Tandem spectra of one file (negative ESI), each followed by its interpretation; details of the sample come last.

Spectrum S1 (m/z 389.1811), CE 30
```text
55.075|14
59.014|100 (C2H3O2-)
87.009|23 (C3H3O3-)
101.024|20 (C4H5O3-)
329.383|16
```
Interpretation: Ion formula C18H29O9-; adduct and structure open. Confidence 0.99. tR 0.1 min.

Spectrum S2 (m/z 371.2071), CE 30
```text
59.014|100 (C2H3O2-)
73.030|29 (C3H5O2-)
87.009|39 (C3H3O3-)
371.207|34 (precursor)
```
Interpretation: Ion formula C19H31O7-; adduct and structure open. Confidence 0.98. tR 0.1 min.

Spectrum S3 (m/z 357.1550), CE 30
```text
59.014|100 (C2H3O2-)
87.009|69 (C3H3O3-)
143.072|48 (C7H11O3-)
```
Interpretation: Ion formula C17H25O8-; adduct and structure open. Confidence 0.96. tR 0.1 min.

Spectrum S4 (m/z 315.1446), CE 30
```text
59.014|100 (C2H3O2-)
87.009|27 (C3H3O3-)
89.054|17
113.061|18 (C6H9O2-)
218.946|16
```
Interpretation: Best ion formula, uncertain: C15H23O7-. Confidence 0.72. tR 0.2 min.

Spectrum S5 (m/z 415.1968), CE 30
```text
57.034|8 (C3H5O-)
59.014|100 (C2H3O2-)
61.988|9
87.009|30 (C3H3O3-)
97.066|11 (C6H9O-)
99.045|9 (C5H7O2-)
112.985|8
113.061|9 (C6H9O2-)
127.040|7 (C6H7O3-)
143.071|20 (C7H11O3-)
```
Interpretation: Ion formula C20H31O9-; adduct and structure open. Confidence 1.00. tR 0.1 min.

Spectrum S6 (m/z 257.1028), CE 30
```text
57.035|40 (C3H5O-)
87.009|80 (C3H3O3-)
153.092|70 (C9H13O2-)
155.071|46 (C8H11O3-)
211.242|42
257.105|100 (precursor)
```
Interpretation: Ion formula C12H17O6-; adduct and structure open. Confidence 0.98. tR 0.0 min.

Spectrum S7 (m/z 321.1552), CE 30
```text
59.014|100 (C2H3O2-)
97.066|34 (C6H9O-)
100.111|38
147.820|33
```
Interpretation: Ion formula C14H25O8-; adduct and structure open. Confidence 0.93. tR 0.1 min.

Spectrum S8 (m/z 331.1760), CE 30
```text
59.014|100 (C2H3O2-)
87.009|14 (C3H3O3-)
271.120|15
```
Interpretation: Ion formula C16H27O7-; adduct and structure open. Confidence 0.98. tR 0.2 min.

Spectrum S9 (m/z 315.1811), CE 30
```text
59.014|100 (C2H3O2-)
65.968|16
87.009|41 (C3H3O3-)
315.182|37 (precursor)
```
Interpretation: Ion formula C16H27O6-; adduct and structure open. Confidence 0.92. tR 0.1 min.

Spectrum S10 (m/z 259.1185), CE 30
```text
56.992|21
57.035|29 (C3H5O-)
59.014|60 (C2H3O2-)
87.009|56 (C3H3O3-)
113.061|25 (C6H9O2-)
115.918|21
207.184|18
208.117|24
259.119|100 (precursor)
```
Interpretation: Ion formula C12H19O6-; adduct and structure open. Confidence 0.99. tR 0.0 min.

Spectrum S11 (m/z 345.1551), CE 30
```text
54.928|17
59.014|100 (C2H3O2-)
82.897|16
82.923|15
87.009|29 (C3H3O3-)
345.155|29 (precursor)
```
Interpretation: Ion formula C16H25O8-; adduct and structure open. Confidence 0.97. tR 0.1 min.

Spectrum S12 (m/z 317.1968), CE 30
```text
57.035|24 (C3H5O-)
59.014|100 (C2H3O2-)
73.029|12 (C3H5O2-)
87.009|29 (C3H3O3-)
99.045|43 (C5H7O2-)
113.061|15 (C6H9O2-)
234.975|22
235.975|33
237.868|11
317.199|13 (precursor)
```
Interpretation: Ion formula C16H29O6-; adduct and structure open. Confidence 0.98. tR 0.2 min.

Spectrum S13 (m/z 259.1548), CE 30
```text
59.014|71 (C2H3O2-)
87.009|100 (C3H3O3-)
100.920|24
101.928|22
259.152|37 (precursor)
```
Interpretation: Ion formula C13H23O5-; adduct and structure open. Confidence 0.98. tR 0.0 min.

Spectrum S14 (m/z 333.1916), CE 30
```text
59.014|100 (C2H3O2-)
87.009|79 (C3H3O3-)
95.050|66 (C6H7O-)
313.729|36
```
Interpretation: Ion formula C16H29O7-; adduct and structure open. Confidence 0.90. tR 0.2 min.

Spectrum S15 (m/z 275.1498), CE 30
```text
59.014|93 (C2H3O2-)
87.009|38 (C3H3O3-)
99.045|47 (C5H7O2-)
111.907|35
275.152|100 (precursor)
```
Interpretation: Ion formula C13H23O6-; adduct and structure open. Confidence 0.95. tR 0.0 min.

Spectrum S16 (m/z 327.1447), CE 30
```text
59.014|100 (C2H3O2-)
99.045|59 (C5H7O2-)
136.905|58
```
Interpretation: Ion formula C16H23O7-; adduct and structure open. Confidence 0.97. tR 0.1 min.

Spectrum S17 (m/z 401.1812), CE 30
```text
59.014|100 (C2H3O2-)
65.032|30
70.888|33
75.090|33
113.061|34 (C6H9O2-)
139.885|29
```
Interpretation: Ion formula C19H29O9-; adduct and structure open. Confidence 0.95. tR 0.2 min.

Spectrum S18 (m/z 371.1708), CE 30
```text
59.014|100 (C2H3O2-)
87.009|37 (C3H3O3-)
132.954|32
175.937|27
346.957|30
```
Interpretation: Ion formula C18H27O8-; adduct and structure open. Confidence 0.90. tR 0.2 min.

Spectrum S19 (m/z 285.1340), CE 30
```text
59.014|100 (C2H3O2-)
87.008|60 (C3H3O3-)
121.059|48
```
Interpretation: Ion formula C14H21O6-; adduct and structure open. Confidence 0.98. tR 0.1 min.

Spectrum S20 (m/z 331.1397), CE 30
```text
59.014|100 (C2H3O2-)
87.009|9 (C3H3O3-)
96.856|8
97.906|9
271.119|21 (C13H19O6-)
```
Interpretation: Ion formula C15H23O8-; adduct and structure open. Confidence 0.99. tR 0.0 min.

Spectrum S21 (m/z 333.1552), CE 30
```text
57.035|27 (C3H5O-)
57.928|21
59.014|100 (C2H3O2-)
87.009|66 (C3H3O3-)
95.051|28 (C6H7O-)
175.802|27
333.151|33
```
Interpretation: Ion formula C15H25O8-; adduct and structure open. Confidence 0.97. tR 0.1 min.

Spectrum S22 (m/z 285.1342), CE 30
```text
57.035|39 (C3H5O-)
59.014|100 (C2H3O2-)
167.804|38
261.250|40
```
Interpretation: Ion formula C14H21O6-; adduct and structure open. Confidence 0.94. tR 0.2 min.

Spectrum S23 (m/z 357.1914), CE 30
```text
54.973|32
59.014|100 (C2H3O2-)
87.009|34 (C3H3O3-)
109.845|33
143.071|39 (C7H11O3-)
205.781|29
243.056|28
```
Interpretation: Ion formula C18H29O7-; adduct and structure open. Confidence 0.98. tR 0.0 min.

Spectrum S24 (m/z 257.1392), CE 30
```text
57.035|36 (C3H5O-)
59.014|32 (C2H3O2-)
87.009|58 (C3H3O3-)
97.066|27 (C6H9O-)
137.061|26 (C8H9O2-)
153.092|46 (C9H13O2-)
155.071|33 (C8H11O3-)
173.045|20 (C7H9O5-)
239.093|19
257.140|100 (precursor)
```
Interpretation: Ion formula C13H21O5-; adduct and structure open. Confidence 0.92. tR 0.2 min.

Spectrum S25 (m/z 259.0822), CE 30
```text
59.014|48 (C2H3O2-)
87.009|100 (C3H3O3-)
99.046|22 (C5H7O2-)
113.062|26
```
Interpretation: Ion formula C11H15O7-; adduct and structure open. Confidence 0.99. tR 0.2 min.

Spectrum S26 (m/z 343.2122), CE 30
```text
57.034|43 (C3H5O-)
59.014|100 (C2H3O2-)
255.850|30
291.245|32
```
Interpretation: Ion formula C18H31O6-; adduct and structure open. Confidence 0.98. tR 0.1 min.

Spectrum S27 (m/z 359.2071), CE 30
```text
59.014|100 (C2H3O2-)
194.827|18
229.109|18 (C11H17O5-)
265.764|23
267.305|18
```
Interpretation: Ion formula C18H31O7-; adduct and structure open. Confidence 0.94. tR 0.2 min.

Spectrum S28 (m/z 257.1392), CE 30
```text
57.035|34 (C3H5O-)
59.014|34 (C2H3O2-)
87.009|53 (C3H3O3-)
97.066|21 (C6H9O-)
137.061|25 (C8H9O2-)
153.092|38 (C9H13O2-)
155.071|35 (C8H11O3-)
173.045|18 (C7H9O5-)
239.093|19
257.140|100 (precursor)
```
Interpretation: Ion formula C13H21O5-; adduct and structure open. Confidence 0.91. tR 0.1 min.

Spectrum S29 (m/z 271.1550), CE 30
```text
59.014|67 (C2H3O2-)
87.009|100 (C3H3O3-)
97.066|71 (C6H9O-)
```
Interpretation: Ion formula C14H23O5-; adduct and structure open. Confidence 0.90. tR 0.1 min.

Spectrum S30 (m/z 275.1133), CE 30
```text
59.014|100 (C2H3O2-)
87.009|48 (C3H3O3-)
99.045|64 (C5H7O2-)
```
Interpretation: Ion formula C12H19O7-; adduct and structure open. Confidence 0.94. tR 0.2 min.

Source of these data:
Mass spectrometer: Thermo Orbitrap ID-X Tribrid
Method: negative mode lipidomics, C18
Run type: pooled QC
Sample: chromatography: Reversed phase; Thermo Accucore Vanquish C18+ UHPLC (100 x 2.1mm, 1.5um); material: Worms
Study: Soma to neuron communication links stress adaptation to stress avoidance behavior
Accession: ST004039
